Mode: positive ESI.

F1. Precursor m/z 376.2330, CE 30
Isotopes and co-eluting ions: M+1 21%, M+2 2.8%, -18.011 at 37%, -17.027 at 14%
DOMINANT:
88.1119, 97.0647 [C6H9O+], 99.0438 [C5H7O2+], 113.0596 [C6H9O2+]
MAJOR:
59.0603, 74.0963, 101.0595 [C5H9O2+], 115.0751 [C6H11O2+], 123.0801 [C8H11O+], 157.0858 [C8H13O3+]
MINOR:
60.0807, 95.0854 [C7H11+], 109.0645 [C7H9O+], 111.0440 [C6H7O2+], 111.0801 [C7H11O+], 137.0961 [C9H13O+], 141.0910 [C8H13O2+], 169.0856 [C9H13O3+]
Assignment: Tentative composition C18H34NO7+. Elutes at 27.5 min.

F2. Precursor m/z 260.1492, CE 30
DOMINANT:
179.1053, 225.1127 [C12H17O4+ (loss of H2O + NH3)]
MAJOR:
169.0851 [C9H13O3+ (loss of C3H9NO2)], 173.0851
Assignment: The ion is C12H22NO5+. Elutes at 27.8 min.

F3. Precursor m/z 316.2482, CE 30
DOMINANT:
111.0443 [C6H7O2+]
MAJOR:
50.9441, 113.0592 [C6H9O2+], 258.9659
Assignment: The ion is C17H34NO4+. Elutes at 27.9 min.

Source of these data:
Sample origin: Caenorhabditis elegans
Mass spectrometer: Thermo Orbitrap ID-X Tribrid
Genotype: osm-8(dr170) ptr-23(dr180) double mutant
Medium: NGM plates with OP50, 51 mM NaCl
Time: day 1 adult
Method: positive mode lipidomics, C18
Material: whole worms (day 1 adults)
Sample: sample source: C.Elegans tissue
Data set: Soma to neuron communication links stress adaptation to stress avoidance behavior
